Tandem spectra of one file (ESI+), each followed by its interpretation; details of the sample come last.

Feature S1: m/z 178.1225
(178.1223,1000) precursor
(119.0490,583) C8H7O+ (loss of C3H9N)
(136.0756,556) C8H10NO+ (loss of C3H6)
(91.0541,209) C7H7+ (loss of C4H9NO)
(58.0655,201) C3H8N+
(172.9523,100)
(63.0599,45)
Annotation?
Ion formula C11H16NO+; adduct and structure open. Eluted at 0.6 min.
Candidates for C11H16NO [M]+, with the chance of each: (2-formylphenyl)methyl-trimethylazanium, C[N+](C)(C)Cc1ccccc1C=O, p=0.24; trimethyl(phenacyl)azanium, C[N+](C)(C)CC(=O)c1ccccc1, p=0.14; (3-formylphenyl)methyl-trimethylazanium, C[N+](C)(C)Cc1cccc(C=O)c1, p=0.10; (4-formylphenyl)methyl-trimethylazanium, C[N+](C)(C)Cc1ccc(C=O)cc1, p=0.06; something else, p=0.46

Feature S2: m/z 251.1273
(163.0388,1000) C9H7O3+ (loss of C5H12O)
(72.0810,256)
(109.0648,167) C7H9O+
(89.1075,165)
(234.1117,155)
(137.0594,125) C8H9O2+
(207.1010,87) C12H15O3+ (loss of C2H4O)
(111.0442,52) C6H7O2+
(55.0182,49) C3H3O+
(81.0702,47) C6H9+
Identity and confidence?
Likely formula C14H18O4 ([M+H]+, ion C14H19O4+). Likely class: Cinnamic acids and derivatives. Eluted at 0.8 min.
Candidates for C14H18O4 [M+H]+, with the chance of each: 1-(3,4-dihydroxyphenyl)-5-hydroxyoct-1-en-3-one, CCCC(O)CC(=O)C=Cc1ccc(O)c(O)c1, p=0.38; 1-(3,4-dihydroxyphenyl)-8-hydroxyoct-1-en-3-one, O=C(C=Cc1ccc(O)c(O)c1)CCCCCO, p=0.03; something else, p=0.59

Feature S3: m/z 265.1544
(177.0544,1000) C10H9O3+ feruloyl acylium
(145.0283,252) C9H5O2+
(265.1541,133) precursor
(72.0809,102) C4H10N+ (piece *CCCCN)
(89.1073,83) C4H13N2+ (piece *NCCCCN)
(122.0712,59)
(248.1288,50) C14H18NO3+ (loss of NH3)
(117.8774,31)
(57.0026,27)
What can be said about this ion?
[M+H]+ of Feruloylputrescine (C14H20N2O3); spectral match. COc1cc(C=CC(=O)NCCCCN)ccc1O. Class: Cinnamic acids and derivatives. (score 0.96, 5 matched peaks). Eluted at 0.8 min.

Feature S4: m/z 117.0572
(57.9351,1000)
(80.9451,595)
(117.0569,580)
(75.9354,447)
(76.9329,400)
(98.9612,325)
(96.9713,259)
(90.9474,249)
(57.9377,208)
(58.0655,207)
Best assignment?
No annotation. Eluted at 0.9 min.

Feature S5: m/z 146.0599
(118.0649,1000) C8H8N+ (loss of CO)
(146.0601,556) precursor
(123.0224,101)
(122.0193,92)
(111.0804,87)
(91.0542,75) C7H7+ (loss of C2HNO)
(124.0147,59)
(72.0813,55)
(123.9640,51)
(114.0778,33)
Which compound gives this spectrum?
Ion formula C9H8NO+; adduct and structure open. Likely class: Indoles and derivatives. Eluted at 0.9 min.

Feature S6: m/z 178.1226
(178.1225,1000) precursor
(119.0490,347) C8H7O+ (loss of C3H9N)
(58.0655,182) C3H8N+
(91.0538,125) C7H7+ (loss of C4H9NO)
(146.0313,94)
(63.9864,60)
What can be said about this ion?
Likely formula C11H15NO ([M+H]+, ion C11H16NO+). Eluted at 0.9 min.
Candidates for C11H16NO [M]+, with the chance of each: trimethyl(phenacyl)azanium, C[N+](C)(C)CC(=O)c1ccccc1, p=0.15; [(E)-2-(4-hydroxyphenyl)ethenyl]-trimethylazanium, C[N+](C)(C)C=Cc1ccc(O)cc1, p=0.06; (3-formylphenyl)methyl-trimethylazanium, C[N+](C)(C)Cc1cccc(C=O)c1, p=0.04; something else, p=0.75

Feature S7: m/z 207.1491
(190.1223,1000) C12H16NO+ (loss of NH3)
(137.0596,517)
(55.0183,467) C3H3O+
(72.0809,381) C4H10N+
(109.0648,376) C7H9O+ (loss of C5H10N2)
(111.0439,260)
(207.1488,237) precursor
(91.0541,210) C7H7+
(81.0699,178) C6H9+
(79.0543,124) C6H7+
Best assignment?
Likely formula C12H18N2O ([M+H]+, ion C12H19N2O+). Likely class: Benzene and substituted derivatives. Eluted at 1.0 min.
Candidates for C12H18N2O [M+H]+, with the chance of each: N-(4-aminobutyl)-2-phenylacetamide, NCCCCNC(=O)Cc1ccccc1 (in silico), p=0.20; N-(4-aminobutyl)-4-methylbenzamide, Cc1ccc(C(=O)NCCCCN)cc1 (in silico), p=0.03; something else, p=0.77

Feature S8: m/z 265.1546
(177.0543,1000) C10H9O3+ feruloyl acylium
(145.0282,227) C9H5O2+
(89.1073,104) C4H13N2+ (piece *NCCCCN)
(265.1543,101) precursor
(72.0810,98) C4H10N+ (piece *CCCCN)
(248.1277,55) C14H18NO3+ (loss of NH3)
(115.0866,25) C5H11N2O+ (piece *C(=O)NCCCCN)
Which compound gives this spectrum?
Feruloylputrescine, C14H20N2O3, [M+H]+, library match (level 2). SMILES COc1cc(C=CC(=O)NCCCCN)ccc1O. Class: Phenylpropanoids and polyketides / Cinnamic acids and derivatives. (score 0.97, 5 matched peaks). Eluted at 1.2 min.

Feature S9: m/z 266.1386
(207.0649,1000) C11H11O4+ (loss of C3H9N)
(163.0390,138) C9H7O3+
(178.0578,124)
(177.0551,76) C10H9O3+ (loss of C4H11NO)
(266.1374,73) precursor
Identity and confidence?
Likely formula C14H20NO4 ([M]+, ion C14H20NO4+). Likely class: Cinnamic acids and derivatives. Eluted at 1.2 min.
Candidates for C14H20NO4 [M]+, with the chance of each: Caffeoylcholine, C[N+](C)(C)CCOC(=O)C=Cc1ccc(O)c(O)c1, p=0.22; something else, p=0.78

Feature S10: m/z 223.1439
(138.0912,1000) C8H12NO+ (loss of C4H7NO)
(98.0600,216) C5H8NO+
(81.0700,133) C6H9+
(110.0965,65) C7H12N+
(199.9960,60)
(223.1445,40) precursor
(124.9138,40)
(66.8894,30)
(52.9619,28)
Annotation?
Ion formula C12H19N2O2+; adduct and structure open. Eluted at 2.4 min.

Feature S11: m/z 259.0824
(259.0822,1000) precursor
(188.0815,136) C10H10N3O+ (loss of C2HNO2)
(232.0713,125) C11H10N3O3+ (loss of HCN)
(170.0713,35) C10H8N3+ (loss of C2H3NO3)
(214.0614,26) C11H8N3O2+ (loss of CH3NO)
(216.0761,23) C11H10N3O2+ (loss of HNCO)
(248.1562,10)
Which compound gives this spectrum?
Likely formula C12H10N4O3 ([M+H]+, ion C12H11N4O3+). Likely class: Pteridines and derivatives. Eluted at 2.4 min.
Candidates for C12H10N4O3 [M+H]+, with the chance of each: 8-methoxy-7-methyl-1H-benzo[g]pteridine-2,4-dione, COc1cc2nc3[nH]c(=O)[nH]c(=O)c3nc2cc1C, p=0.10; 11-hydroxylumichrome, Cc1cc2nc3[nH]c(=O)[nH]c(=O)c3nc2cc1CO, p=0.07; something else, p=0.83

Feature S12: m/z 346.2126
(176.1068,1000) C11H14NO+
(152.1069,807) C9H14NO+
(124.0755,432) C7H10NO+
(150.0915,386) C9H12NO+
(261.1597,337) C15H21N2O2+ (loss of C4H7NO)
(126.0910,265) C7H12NO+
(178.1225,176) C11H16NO+
(138.0911,93) C8H12NO+
(84.0447,70) C4H6NO+
(346.2116,70) precursor
What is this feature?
Ion formula probably C19H28N3O3+. Eluted at 2.5 min.

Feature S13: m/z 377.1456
(243.0874,1000) C12H11N4O2+ (piece *n1c2nc(=O)[nH]c(=O)c-2nc2cc(C)c(C)cc21)
(377.1452,930) precursor
(69.0338,126) C4H5O+
(172.0866,94) C10H10N3+
(99.0439,90) C5H7O2+
(57.0339,86) C3H5O+
(216.0767,65) C11H10N3O2+
(71.0494,54) C4H7O+
(81.0336,44) C5H5O+
(75.0442,44) C3H7O2+
Which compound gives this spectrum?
C17H20N4O6, seen as [M+H]+. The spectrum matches Riboflavin, Cc1cc2nc3c(=O)[nH]c(=O)nc-3n(CC(O)C(O)C(O)CO)c2cc1C (MSI level 2). Belongs to Organoheterocyclic compounds / Pteridines and derivatives. Eluted at 2.5 min.

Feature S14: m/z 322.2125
(322.2125,1000) precursor
(237.1595,636) C13H21N2O2+ (loss of C4H7NO)
(98.0600,518) C5H8NO+
(152.1068,370) C9H14NO+
(124.0756,88) C7H10NO+
(129.1019,59) C6H13N2O+
(237.1834,42)
(126.0910,25)
(314.2751,22)
(175.1225,22)
Annotation?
Likely formula C17H27N3O3 ([M+H]+, ion C17H28N3O3+). Eluted at 2.5 min.

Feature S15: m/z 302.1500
(159.0916,1000) C10H11N2+
(285.1233,476) C16H17N2O3+ (loss of NH3)
(170.0598,261) C11H8NO+
(132.0808,234) C9H10N+
(114.0548,224) C5H8NO2+
(116.0705,207) C5H10NO2+
(70.0654,195) C4H8N+
(144.0804,182) C10H10N+
(130.0650,94) C9H8N+
(302.1506,70) precursor
Which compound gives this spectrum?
trp-pro, NC(Cc1c[nH]c2ccccc12)C(=O)N1CCCC1C(=O)O or a close isomer (C16H19N3O3, [M+H]+). Likely class: Carboxylic acids and derivatives. Eluted at 2.6 min.
Candidates for C16H19N3O3 [M+H]+, with the chance of each: trp-pro, NC(Cc1c[nH]c2ccccc12)C(=O)N1CCCC1C(=O)O, p=0.94; something else, p=0.06

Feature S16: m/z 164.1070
(164.1066,1000) precursor
(86.0600,427) C4H8NO+ (loss of C6H6)
(113.9636,193)
(79.0545,176) C6H7+ (loss of C4H7NO)
(96.0809,113) C6H10N+ (loss of C4H4O)
(69.0339,100) C4H5O+ (loss of C6H9N)
(93.0698,80) C7H9+ (loss of C3H5NO)
(136.1118,69) C9H14N+ (loss of CO)
(100.0242,58)
(56.9821,48)
Identity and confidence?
Ion formula C10H14NO+; adduct and structure open. Eluted at 2.7 min.

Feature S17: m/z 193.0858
(161.0596,1000) C10H9O2+ (loss of CH4O)
(133.0648,667) C9H9O+ (loss of C2H4O2)
(105.0698,446) C8H9+ (loss of C3H4O3)
(133.1009,191)
(193.0858,166) precursor
(102.0912,87)
(115.0542,68) C9H7+ (loss of C2H6O3)
(123.1165,60)
(143.0601,59)
(145.0497,54)
What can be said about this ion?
Ion formula C11H13O3+; adduct and structure open. Likely class: Phenols. Eluted at 2.7 min.

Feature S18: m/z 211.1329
(133.1011,1000) C10H13+ (loss of C2H6O3)
(151.1117,644) C10H15O+ (piece *C1CCC(=O)C1CC=CCC)
(193.1231,312) C12H17O2+ (loss of H2O)
(147.1167,266) C11H15+ (loss of CH2O2 + H2O)
(211.1327,242) precursor
(109.0648,210) C7H9O+
(155.0702,139) C8H11O3+ (piece *CC1C(=O)CCC1CC(=O)O)
(175.1109,114) C12H15O+ (loss of 2 H2O)
(105.0701,113) C8H9+
(69.0701,113) C5H9+ (piece *CC=CCC)
Identity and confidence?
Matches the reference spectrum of Jasmonic acid. Formula C12H18O3, ion [M+H]+, structure CCC=CCC1C(=O)CCC1CC(=O)O. Compound class: Lipids and lipid-like molecules / Fatty Acyls. Eluted at 2.7 min.

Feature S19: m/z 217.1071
(155.0701,1000) C8H11O3+ (loss of C2H6O2)
(217.1066,530) precursor
(111.0440,375) C6H7O2+
(173.0803,337) C8H13O4+ (loss of C2H4O)
(83.0492,168) C5H7O+
(129.0545,129) C6H9O3+ (loss of C4H8O2)
(55.0547,129) C4H7+
(199.1478,85)
(157.1011,79)
(89.0600,67) C4H9O2+
Annotation?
Ion formula C10H17O5+; adduct and structure open. Eluted at 2.8 min.

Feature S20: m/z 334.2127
(164.1068,1000) C10H14NO+
(124.0756,837) C7H10NO+
(209.1283,299) C11H17N2O2+
(249.1595,219) C14H21N2O2+ (loss of C4H7NO)
(98.0598,174) C5H8NO+
(86.0600,67) C4H8NO+
Identity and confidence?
Likely formula C18H27N3O3 ([M+H]+, ion C18H28N3O3+). Eluted at 2.8 min.
Candidates for C18H27N3O3 [M+H]+, with the chance of each: O=C1CCCN1C=CCC(CCN1CCCC1=O)N1CCCC1=O (in silico), p=0.07; O=C1CCCN1C1CC(N2CCCC2=O)CC(N2CCCC2=O)C1 (in silico), p=0.03; something else, p=0.90

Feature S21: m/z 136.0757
(136.0756,1000) precursor
(91.0541,213) C7H7+ (loss of CH3NO)
(108.0807,153) C7H10N+ (loss of CO)
(119.0494,79) C8H7O+ (loss of NH3)
(93.0695,51) C7H9+ (loss of HNCO)
(126.9555,49)
(126.0553,42)
(53.9396,33)
(70.0804,26)
Annotation?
Ion formula C8H10NO+; adduct and structure open. Eluted at 2.9 min.

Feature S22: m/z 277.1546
(130.0650,1000) C9H8N+
(156.0807,841) C11H10N+
(174.0913,410) C11H12NO+
(259.1436,120) C15H19N2O2+ (loss of H2O)
(277.1542,118) precursor
(191.1175,88) C11H15N2O+ (loss of C4H6O2)
(129.0696,45) C10H9+
(132.0811,41) C9H10N+
(173.1071,30)
(60.0447,26)
Annotation?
Ion formula probably C15H21N2O3+. Likely class: Indoles and derivatives. Eluted at 2.9 min.

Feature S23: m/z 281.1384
(217.1222,1000) C14H17O2+ (loss of CH2O2 + H2O)
(147.0440,400) C9H7O2+
(173.1320,304) C13H17+
(263.1272,299) C15H19O4+ (loss of H2O)
(281.1382,241) precursor
(171.1164,184) C13H15+
(145.1008,117) C11H13+
(199.1108,106) C14H15O+ (loss of CH6O4)
(131.0853,105) C10H11+
(189.1272,102) C13H17O+ (loss of C2H4O4)
Identity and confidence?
Likely formula C15H20O5 ([M+H]+, ion C15H21O5+). Eluted at 3.0 min.

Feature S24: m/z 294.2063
(294.2063,1000) precursor
(124.0756,292) C7H10NO+
(276.1961,201) C17H26NO2+ (loss of H2O)
(258.1844,129) C17H24NO+ (loss of 2 H2O)
(142.0860,72) C7H12NO2+
(84.0810,49) C5H10N+
(123.1169,48) C9H15+
(187.1477,42) C14H19+
(85.9914,38)
(219.7991,38)
Annotation?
Ion formula C17H28NO3+; adduct and structure open. Eluted at 3.0 min.

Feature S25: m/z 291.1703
(130.0651,1000) C9H8N+
(174.0912,422) C11H12NO+
(156.0806,324) C11H10N+
(273.1588,221) C16H21N2O2+ (loss of H2O)
(191.1176,167) C11H15N2O+
(100.0755,160) C5H10NO+
(291.1710,154) precursor
(131.0488,146) C9H7O+
(132.0809,79) C9H10N+
(101.0595,42) C5H9O2+
Annotation?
Likely formula C16H22N2O3 ([M+H]+, ion C16H23N2O3+). Likely class: Indoles and derivatives. Eluted at 3.0 min.

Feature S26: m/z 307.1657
(164.0704,1000) C9H10NO2+
(138.0912,344) C8H12NO+
(182.0810,288) C9H12NO3+
(177.0545,249) C10H9O3+
(152.0706,164) C8H10NO2+
(136.0753,160) C8H10NO+
(170.0820,66) C8H12NO3+
(245.7753,62)
(151.0965,58) C6H15O4+
(92.0064,57)
Identity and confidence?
Ion formula C16H23N2O4+; adduct and structure open. Eluted at 3.0 min.

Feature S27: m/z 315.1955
(269.1899,1000) C19H25O+ (loss of CH2O2)
(315.1953,600) precursor
(251.1786,346) C19H23+ (loss of CH2O2 + H2O)
(297.1841,284) C20H25O2+ (loss of H2O)
(211.1484,193) C16H19+
(155.0855,154) C12H11+
(297.2190,133)
(209.1322,127) C16H17+
(223.1480,126) C17H19+ (loss of C3H8O3)
(195.1165,113) C15H15+
What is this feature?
Ion formula C20H27O3+; adduct and structure open. Likely class: Prenol lipids. Eluted at 3.1 min.

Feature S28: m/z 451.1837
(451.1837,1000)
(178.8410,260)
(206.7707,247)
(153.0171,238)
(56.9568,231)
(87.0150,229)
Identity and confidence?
Unassigned. Eluted at 3.1 min.

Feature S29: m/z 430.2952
(216.1230,1000) C10H18NO4+
(123.1167,273) C9H15+
(159.0651,233) C7H11O4+
(115.0388,116) C5H7O3+
(81.0701,84) C6H9+
(162.0674,82)
(102.0912,80) C5H12NO+
(163.0709,61)
(342.1048,55)
(84.0808,52) C5H10N+
What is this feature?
Ion formula probably C26H40NO4+. Eluted at 3.2 min.

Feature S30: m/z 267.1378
(173.0959,1000) C12H13O+ (loss of C6H6O)
(147.0803,628) C10H11O+
(107.0490,359) C7H7O+
(121.0648,327) C8H9O+
(267.1381,303) precursor
(133.0645,269) C9H9O+
(145.0651,152) C10H9O+
(135.0800,78) C9H11O+
(239.1070,72) C16H15O2+ (loss of C2H4)
(91.0543,39)
What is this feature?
Ion formula C18H19O2+; adduct and structure open. Eluted at 3.3 min.

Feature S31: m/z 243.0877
(243.0874,1000) precursor
(172.0866,177) C10H10N3+ (loss of C2HNO2)
(216.0765,150) C11H10N3O2+ (loss of HCN)
(200.0816,40) C11H10N3O+ (loss of HNCO)
(198.0654,21) C11H8N3O+ (loss of CH3NO)
(218.0921,8)
(190.0972,8)
(174.1021,7)
Best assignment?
[M+H]+, C12H10N4O2, Cc1cc2nc3[nH]c(=O)[nH]c(=O)c3nc2cc1C, lumichrome [level 2]. Compound class: Organoheterocyclic compounds / Pteridines and derivatives. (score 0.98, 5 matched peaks). Eluted at 3.3 min.

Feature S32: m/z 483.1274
(137.0596,1000) C8H9O2+
(177.0542,890) C10H9O3+
(149.0595,114) C9H9O2+
(285.0745,97)
(299.0555,76) C16H11O6+
(303.0865,66) C16H15O6+
(386.0428,44)
(313.0492,43)
(179.0541,43) C6H11O6+
(197.9982,37)
What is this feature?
Likely formula C25H22O10 ([M+H]+, ion C25H23O10+). Eluted at 3.4 min.

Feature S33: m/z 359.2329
(84.0808,1000) C5H10N+
(359.2327,329) precursor
(230.1527,100)
(232.1693,87) C15H22NO+
(232.0719,59)
(193.9005,51)
(326.9222,51)
What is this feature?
Ion formula C21H31N2O3+; adduct and structure open. Eluted at 3.4 min.

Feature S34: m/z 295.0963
(295.0959,1000) precursor
(267.1011,454) C17H15O3+ (loss of CO)
(249.0912,186) C17H13O2+ (loss of CH2O2)
(221.0959,153) C16H13O+ (loss of C2H2O3)
(277.0856,64) C18H13O3+ (loss of H2O)
(225.0899,57) C15H13O2+ (loss of C3H2O2)
(207.0788,28)
(107.0486,26) C7H7O+
(223.0752,23) C15H11O2+ (loss of C3H4O2)
(81.9757,20)
Annotation?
Ion formula C18H15O4+; adduct and structure open. Eluted at 3.5 min.

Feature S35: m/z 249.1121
(249.1119,1000) precursor
(159.0804,280) C11H11O+ (loss of C3H6O3)
(187.0752,223) C12H11O2+ (loss of C2H6O2)
(131.0854,142) C10H11+
(189.0909,129) C12H13O2+ (loss of C2H4O2)
(204.0775,119) C12H12O3+•
(161.0955,106) C11H13O+ (loss of C3H4O3)
(129.0694,95) C10H9+
(231.1012,79) C14H15O3+ (loss of H2O)
(171.0802,70) C12H11O+ (loss of C2H6O3)
Annotation?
Ion formula C14H17O4+; adduct and structure open. Eluted at 3.5 min.

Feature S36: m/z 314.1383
(177.0544,1000) C10H9O3+ feruloyl acylium
(121.0647,343) C8H9O+ (piece *CCc1ccc(O)cc1)
(145.0283,289) C9H5O2+
(314.1384,162) precursor
(93.0699,28) C7H9+
(117.0334,23) C8H5O+
What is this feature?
Level 2: feruloyltyramine | C18H19NO4 | [M+H]+ | COc1cc(C=CC(=O)NCCc2ccc(O)cc2)ccc1O. Compound class: Phenols. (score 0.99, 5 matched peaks). Eluted at 3.5 min.

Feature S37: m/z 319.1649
(166.0861,1000) C9H12NO2+
(148.0755,922) C9H10NO+
(194.0809,557) C10H12NO3+
(273.1595,285) C16H21N2O2+ (loss of CH2O2)
(301.1545,131) C17H21N2O3+ (loss of H2O)
(124.0755,53) C7H10NO+
(291.1704,50) C16H23N2O3+ (loss of CO)
(259.1441,43) C15H19N2O2+ (loss of C2H4O2)
(231.1490,43) C14H19N2O+ (loss of C3H4O3)
(319.1643,42) precursor
Identity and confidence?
Likely formula C17H22N2O4 ([M+H]+, ion C17H23N2O4+). Eluted at 3.5 min.

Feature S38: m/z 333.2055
(287.2002,1000) C19H27O2+ (loss of CH2O2)
(333.2056,471) precursor
(269.1901,267) C19H25O+ (loss of CH2O2 + H2O)
(259.2057,192) C18H27O+ (loss of C2H2O3)
(315.1953,145) C20H27O3+ (loss of H2O)
(97.1015,135) C7H13+
(95.0856,129) C7H11+
(241.1945,117) C18H25+ (loss of C2H4O4)
(251.1774,103)
(93.0701,98) C7H9+
What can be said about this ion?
Likely formula C20H28O4 ([M+H]+, ion C20H29O4+). Eluted at 3.7 min.
Candidates for C20H28O4 [M+H]+, with the chance of each: pinusolidic acid, C=C1CCC2C(C)(C(=O)O)CCCC2(C)C1CCC1=CCOC1=O, p=0.11; Gibberellin A12, C=C1CC23CC1CCC2C1(C)CCCC(C)(C(=O)O)C1C3C(=O)O, p=0.07; CC1CCC2C3(C)CCCC2(OC3=O)C1(C)CCC1=CC(=O)OC1, p=0.03; something else, p=0.79

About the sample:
Source given for the study: environmental samples
Acquired on: Q Exactive
Sample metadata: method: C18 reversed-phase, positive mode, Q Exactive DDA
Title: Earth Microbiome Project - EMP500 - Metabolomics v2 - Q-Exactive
